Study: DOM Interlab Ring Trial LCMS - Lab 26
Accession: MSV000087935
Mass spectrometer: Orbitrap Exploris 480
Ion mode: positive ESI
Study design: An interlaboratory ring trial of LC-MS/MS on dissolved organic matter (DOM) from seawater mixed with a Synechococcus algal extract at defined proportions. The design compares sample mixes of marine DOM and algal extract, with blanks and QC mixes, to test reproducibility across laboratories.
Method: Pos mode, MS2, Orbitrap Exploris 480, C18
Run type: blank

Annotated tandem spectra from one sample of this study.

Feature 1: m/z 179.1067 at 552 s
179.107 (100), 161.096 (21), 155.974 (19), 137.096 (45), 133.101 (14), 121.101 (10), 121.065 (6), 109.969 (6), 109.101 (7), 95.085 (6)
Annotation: Ion formula C11H15O2+; adduct and structure open. Confidence 1.00.
Peaks: 179.107: precursor; 161.096: C11H13O+ loss of H2O; 137.096: C9H13O+ loss of C2H2O; 133.101: C10H13+ loss of CH2O2; 121.101: C9H13+ loss of C2H2O2; 121.065: C8H9O+ loss of C3H6O; 109.101: C8H13+ loss of C3H2O2; 95.085: C7H11+ loss of C4H4O2

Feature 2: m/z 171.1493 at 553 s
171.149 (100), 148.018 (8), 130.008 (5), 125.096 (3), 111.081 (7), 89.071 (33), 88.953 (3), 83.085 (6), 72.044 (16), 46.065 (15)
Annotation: Ion C9H19N2O+, likely [M+H]+ of C9H18N2O; structure open. Confidence 0.97.
Peaks: 171.149: precursor; 125.096: C8H13O+ loss of CH6N2; 111.081: C7H11O+ loss of C2H8N2; 89.071: C3H9N2O+ loss of C6H10; 83.085: C6H11+ loss of C3H8N2O; 72.044: C3H6NO+ loss of C6H13N; 46.065: C2H8N+
Ranked candidates for C9H18N2O [M+H]+: 3-Cyclohexyl-1,1-dimethylurea, CN(C)C(=O)NC1CCCCC1: 0.44; none of these: 0.56

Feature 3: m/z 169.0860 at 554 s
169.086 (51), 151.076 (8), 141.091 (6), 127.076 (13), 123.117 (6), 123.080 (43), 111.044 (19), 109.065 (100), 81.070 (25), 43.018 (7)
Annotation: Ion C9H13O3+, likely [M+H]+ of C9H12O3; structure open. Confidence 0.83.
Peaks: 169.086: precursor; 151.076: C9H11O2+ loss of H2O; 141.091: C8H13O2+ loss of CO; 127.076: C7H11O2+ loss of C2H2O; 123.080: C8H11O+ loss of CH2O2; 111.044: C6H7O2+ loss of C3H6O; 109.065: C7H9O+ loss of C2H4O2; 81.070: C6H9+ loss of C3H4O3; 43.018: C2H3O+
Ranked candidates for C9H12O3 [M+H]+: 3-methyl-2-(3-oxobutyl)-2H-furan-5-one, CC(=O)CCC1OC(=O)C=C1C: 0.27; 3,5-dimethyl-5-(2-oxopropyl)furan-2-one, CC(=O)CC1(C)C=C(C)C(=O)O1: 0.14; CC(=O)CCC1=C(C)COC1=O (in silico): 0.05; none of these: 0.54

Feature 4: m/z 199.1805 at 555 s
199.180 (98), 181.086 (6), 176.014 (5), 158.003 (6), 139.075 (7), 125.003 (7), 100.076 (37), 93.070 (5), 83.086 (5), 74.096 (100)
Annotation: Ion C11H23N2O+, likely [M+H]+ of C11H22N2O; structure open. Class: Organic carbonic acids and derivatives. Confidence 0.96.
Peaks: 199.180: precursor; 100.076: C5H10NO+ loss of C6H13N; 93.070: C7H9+; 83.086: C6H11+; 74.096: C4H12N+
Ranked candidates for C11H22N2O [M+H]+: 3-cyclohexyl-1,1-diethylurea, CCN(CC)C(=O)NC1CCCCC1: 0.25; 3-(cyclopentylmethyl)-1,1-diethylurea, CCN(CC)C(=O)NCC1CCCC1: 0.06; none of these: 0.69

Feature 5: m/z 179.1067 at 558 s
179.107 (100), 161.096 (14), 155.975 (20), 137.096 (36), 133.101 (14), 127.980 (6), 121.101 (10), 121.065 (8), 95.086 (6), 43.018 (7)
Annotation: Ion formula C11H15O2+; adduct and structure open. Confidence 1.00.
Peaks: 179.107: precursor; 161.096: C11H13O+ loss of H2O; 137.096: C9H13O+ loss of C2H2O; 133.101: C10H13+ loss of CH2O2; 121.101: C9H13+ loss of C2H2O2; 121.065: C8H9O+ loss of C3H6O; 95.086: C7H11+ loss of C4H4O2; 43.018: C2H3O+

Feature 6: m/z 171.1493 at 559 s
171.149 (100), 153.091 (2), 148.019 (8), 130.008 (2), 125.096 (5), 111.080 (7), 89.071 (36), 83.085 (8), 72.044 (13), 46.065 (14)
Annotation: Ion C9H19N2O+, likely [M+H]+ of C9H18N2O; structure open. Confidence 0.97.
Peaks: 171.149: precursor; 125.096: C8H13O+ loss of CH6N2; 111.080: C7H11O+ loss of C2H8N2; 89.071: C3H9N2O+ loss of C6H10; 83.085: C6H11+ loss of C3H8N2O; 72.044: C3H6NO+ loss of C6H13N; 46.065: C2H8N+
Ranked candidates for C9H18N2O [M+H]+: 3-Cyclohexyl-1,1-dimethylurea, CN(C)C(=O)NC1CCCCC1: 0.44; none of these: 0.56

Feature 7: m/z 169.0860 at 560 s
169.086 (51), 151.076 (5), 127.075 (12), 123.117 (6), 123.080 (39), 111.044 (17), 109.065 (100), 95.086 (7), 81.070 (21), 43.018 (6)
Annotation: Ion C9H13O3+, likely [M+H]+ of C9H12O3; structure open. Confidence 0.83.
Peaks: 169.086: precursor; 151.076: C9H11O2+ loss of H2O; 127.075: C7H11O2+ loss of C2H2O; 123.080: C8H11O+ loss of CH2O2; 111.044: C6H7O2+ loss of C3H6O; 109.065: C7H9O+ loss of C2H4O2; 95.086: C7H11+ loss of C2H2O3; 81.070: C6H9+ loss of C3H4O3; 43.018: C2H3O+
Ranked candidates for C9H12O3 [M+H]+: 3-methyl-2-(3-oxobutyl)-2H-furan-5-one, CC(=O)CCC1OC(=O)C=C1C: 0.27; 3,5-dimethyl-5-(2-oxopropyl)furan-2-one, CC(=O)CC1(C)C=C(C)C(=O)O1: 0.14; CC(=O)CCC1=C(C)COC1=O (in silico): 0.05; none of these: 0.54

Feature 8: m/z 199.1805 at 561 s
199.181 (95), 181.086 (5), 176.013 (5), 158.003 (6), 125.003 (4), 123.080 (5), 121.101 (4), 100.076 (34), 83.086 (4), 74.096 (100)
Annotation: Ion C11H23N2O+, likely [M+H]+ of C11H22N2O; structure open. Class: Organic carbonic acids and derivatives. Confidence 0.96.
Peaks: 199.181: precursor; 121.101: C9H13+ loss of C2H10N2O; 100.076: C5H10NO+ loss of C6H13N; 83.086: C6H11+; 74.096: C4H12N+
Ranked candidates for C11H22N2O [M+H]+: 3-cyclohexyl-1,1-diethylurea, CCN(CC)C(=O)NC1CCCCC1: 0.25; 3-(cyclopentylmethyl)-1,1-diethylurea, CCN(CC)C(=O)NCC1CCCC1: 0.06; none of these: 0.69

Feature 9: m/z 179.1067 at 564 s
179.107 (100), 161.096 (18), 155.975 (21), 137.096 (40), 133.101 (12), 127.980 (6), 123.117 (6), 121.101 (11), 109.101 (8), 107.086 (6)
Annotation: Ion formula C11H15O2+; adduct and structure open. Confidence 1.00.
Peaks: 179.107: precursor; 161.096: C11H13O+ loss of H2O; 137.096: C9H13O+ loss of C2H2O; 133.101: C10H13+ loss of CH2O2; 123.117: C9H15+ loss of C2O2; 121.101: C9H13+ loss of C2H2O2; 109.101: C8H13+ loss of C3H2O2; 107.086: C8H11+ loss of C3H4O2

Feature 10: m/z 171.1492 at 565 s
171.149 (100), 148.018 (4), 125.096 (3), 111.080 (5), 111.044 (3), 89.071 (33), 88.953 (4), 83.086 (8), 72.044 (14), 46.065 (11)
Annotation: Ion C9H19N2O+, likely [M+H]+ of C9H18N2O; structure open. Confidence 0.97.
Peaks: 171.149: precursor; 125.096: C8H13O+ loss of CH6N2; 111.080: C7H11O+ loss of C2H8N2; 89.071: C3H9N2O+ loss of C6H10; 83.086: C6H11+ loss of C3H8N2O; 72.044: C3H6NO+ loss of C6H13N; 46.065: C2H8N+
Ranked candidates for C9H18N2O [M+H]+: 3-Cyclohexyl-1,1-dimethylurea, CN(C)C(=O)NC1CCCCC1: 0.44; none of these: 0.56

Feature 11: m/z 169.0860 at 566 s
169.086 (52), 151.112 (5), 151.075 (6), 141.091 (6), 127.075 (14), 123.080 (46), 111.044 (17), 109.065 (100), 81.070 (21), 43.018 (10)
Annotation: Ion C9H13O3+, likely [M+H]+ of C9H12O3; structure open. Confidence 0.83.
Peaks: 169.086: precursor; 151.075: C9H11O2+ loss of H2O; 141.091: C8H13O2+ loss of CO; 127.075: C7H11O2+ loss of C2H2O; 123.080: C8H11O+ loss of CH2O2; 111.044: C6H7O2+ loss of C3H6O; 109.065: C7H9O+ loss of C2H4O2; 81.070: C6H9+ loss of C3H4O3; 43.018: C2H3O+
Ranked candidates for C9H12O3 [M+H]+: 3-methyl-2-(3-oxobutyl)-2H-furan-5-one, CC(=O)CCC1OC(=O)C=C1C: 0.27; 3,5-dimethyl-5-(2-oxopropyl)furan-2-one, CC(=O)CC1(C)C=C(C)C(=O)O1: 0.14; CC(=O)CCC1=C(C)COC1=O (in silico): 0.05; none of these: 0.54

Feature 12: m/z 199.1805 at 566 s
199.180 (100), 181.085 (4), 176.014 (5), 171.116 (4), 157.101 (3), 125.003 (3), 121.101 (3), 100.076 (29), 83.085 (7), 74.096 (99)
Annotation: Ion C11H23N2O+, likely [M+H]+ of C11H22N2O; structure open. Class: Organic carbonic acids and derivatives. Confidence 0.95.
Peaks: 199.180: precursor; 100.076: C5H10NO+ loss of C6H13N; 83.085: C6H11+; 74.096: C4H12N+
Ranked candidates for C11H22N2O [M+H]+: 3-cyclohexyl-1,1-diethylurea, CCN(CC)C(=O)NC1CCCCC1: 0.25; 3-(cyclopentylmethyl)-1,1-diethylurea, CCN(CC)C(=O)NCC1CCCC1: 0.06; none of these: 0.69

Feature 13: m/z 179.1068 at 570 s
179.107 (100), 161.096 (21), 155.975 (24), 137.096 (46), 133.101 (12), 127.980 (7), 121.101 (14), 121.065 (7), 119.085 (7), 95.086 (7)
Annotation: Ion formula C11H15O2+; adduct and structure open. Confidence 1.00.
Peaks: 179.107: precursor; 161.096: C11H13O+ loss of H2O; 137.096: C9H13O+ loss of C2H2O; 133.101: C10H13+ loss of CH2O2; 121.101: C9H13+ loss of C2H2O2; 121.065: C8H9O+ loss of C3H6O; 119.085: C9H11+ loss of C2H4O2; 95.086: C7H11+ loss of C4H4O2

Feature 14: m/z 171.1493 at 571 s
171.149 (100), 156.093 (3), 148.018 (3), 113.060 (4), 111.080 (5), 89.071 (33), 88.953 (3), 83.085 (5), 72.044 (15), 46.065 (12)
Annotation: Ion C9H19N2O+, likely [M+H]+ of C9H18N2O; structure open. Confidence 0.96.
Peaks: 171.149: precursor; 111.080: C7H11O+ loss of C2H8N2; 89.071: C3H9N2O+ loss of C6H10; 83.085: C6H11+ loss of C3H8N2O; 72.044: C3H6NO+ loss of C6H13N; 46.065: C2H8N+
Ranked candidates for C9H18N2O [M+H]+: 3-Cyclohexyl-1,1-dimethylurea, CN(C)C(=O)NC1CCCCC1: 0.44; none of these: 0.56

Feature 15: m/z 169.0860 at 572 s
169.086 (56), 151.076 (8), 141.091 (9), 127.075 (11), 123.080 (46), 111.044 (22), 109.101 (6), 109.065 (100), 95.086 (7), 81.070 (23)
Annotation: Ion C9H13O3+, likely [M+H]+ of C9H12O3; structure open. Confidence 0.83.
Peaks: 169.086: precursor; 151.076: C9H11O2+ loss of H2O; 141.091: C8H13O2+ loss of CO; 127.075: C7H11O2+ loss of C2H2O; 123.080: C8H11O+ loss of CH2O2; 111.044: C6H7O2+ loss of C3H6O; 109.065: C7H9O+ loss of C2H4O2; 95.086: C7H11+ loss of C2H2O3; 81.070: C6H9+ loss of C3H4O3
Ranked candidates for C9H12O3 [M+H]+: 3-methyl-2-(3-oxobutyl)-2H-furan-5-one, CC(=O)CCC1OC(=O)C=C1C: 0.27; 3,5-dimethyl-5-(2-oxopropyl)furan-2-one, CC(=O)CC1(C)C=C(C)C(=O)O1: 0.14; CC(=O)CCC1=C(C)COC1=O (in silico): 0.05; none of these: 0.54

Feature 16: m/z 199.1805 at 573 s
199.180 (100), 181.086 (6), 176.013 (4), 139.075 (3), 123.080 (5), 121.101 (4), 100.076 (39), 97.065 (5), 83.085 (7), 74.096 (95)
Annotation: Ion C11H23N2O+, likely [M+H]+ of C11H22N2O; structure open. Confidence 0.96.
Peaks: 199.180: precursor; 121.101: C9H13+ loss of C2H10N2O; 100.076: C5H10NO+ loss of C6H13N; 97.065: C6H9O+; 83.085: C6H11+; 74.096: C4H12N+
Ranked candidates for C11H22N2O [M+H]+: 3-cyclohexyl-1,1-diethylurea, CCN(CC)C(=O)NC1CCCCC1: 0.25; 3-(cyclopentylmethyl)-1,1-diethylurea, CCN(CC)C(=O)NCC1CCCC1: 0.06; none of these: 0.69

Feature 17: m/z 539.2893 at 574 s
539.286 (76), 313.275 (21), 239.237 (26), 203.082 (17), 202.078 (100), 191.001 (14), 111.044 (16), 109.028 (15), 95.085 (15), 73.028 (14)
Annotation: Best formula C23H40F2N4O8 as [M+H]+; not identified further.
Peaks: 539.286: precursor; 313.275: C19H37O3+; 239.237: C16H31O+; 191.001: C4HF2N4O3+; 111.044: C6H7O2+; 109.028: C6H5O2+; 95.085: C7H11+; 73.028: C3H5O2+

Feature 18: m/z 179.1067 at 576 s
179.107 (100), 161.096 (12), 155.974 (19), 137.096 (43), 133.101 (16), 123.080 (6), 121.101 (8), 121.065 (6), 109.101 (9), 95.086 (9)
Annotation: Ion formula C11H15O2+; adduct and structure open. Confidence 1.00.
Peaks: 179.107: precursor; 161.096: C11H13O+ loss of H2O; 137.096: C9H13O+ loss of C2H2O; 133.101: C10H13+ loss of CH2O2; 123.080: C8H11O+ loss of C3H4O; 121.101: C9H13+ loss of C2H2O2; 121.065: C8H9O+ loss of C3H6O; 109.101: C8H13+ loss of C3H2O2; 95.086: C7H11+ loss of C4H4O2

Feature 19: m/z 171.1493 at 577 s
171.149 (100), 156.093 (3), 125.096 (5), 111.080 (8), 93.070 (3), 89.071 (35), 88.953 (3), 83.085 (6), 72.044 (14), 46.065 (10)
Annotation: Ion C9H19N2O+, likely [M+H]+ of C9H18N2O; structure open. Confidence 0.95.
Peaks: 171.149: precursor; 125.096: C8H13O+ loss of CH6N2; 111.080: C7H11O+ loss of C2H8N2; 93.070: C7H9+ loss of C2H10N2O; 89.071: C3H9N2O+ loss of C6H10; 83.085: C6H11+ loss of C3H8N2O; 72.044: C3H6NO+ loss of C6H13N; 46.065: C2H8N+
Ranked candidates for C9H18N2O [M+H]+: 3-Cyclohexyl-1,1-dimethylurea, CN(C)C(=O)NC1CCCCC1: 0.43; none of these: 0.57

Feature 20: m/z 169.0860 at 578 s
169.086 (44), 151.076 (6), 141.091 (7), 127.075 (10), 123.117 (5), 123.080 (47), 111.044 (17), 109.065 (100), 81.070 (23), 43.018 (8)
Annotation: Ion C9H13O3+, likely [M+H]+ of C9H12O3; structure open. Confidence 0.83.
Peaks: 169.086: precursor; 151.076: C9H11O2+ loss of H2O; 141.091: C8H13O2+ loss of CO; 127.075: C7H11O2+ loss of C2H2O; 123.080: C8H11O+ loss of CH2O2; 111.044: C6H7O2+ loss of C3H6O; 109.065: C7H9O+ loss of C2H4O2; 81.070: C6H9+ loss of C3H4O3; 43.018: C2H3O+
Ranked candidates for C9H12O3 [M+H]+: 3-methyl-2-(3-oxobutyl)-2H-furan-5-one, CC(=O)CCC1OC(=O)C=C1C: 0.27; 3,5-dimethyl-5-(2-oxopropyl)furan-2-one, CC(=O)CC1(C)C=C(C)C(=O)O1: 0.14; CC(=O)CCC1=C(C)COC1=O (in silico): 0.05; none of these: 0.54
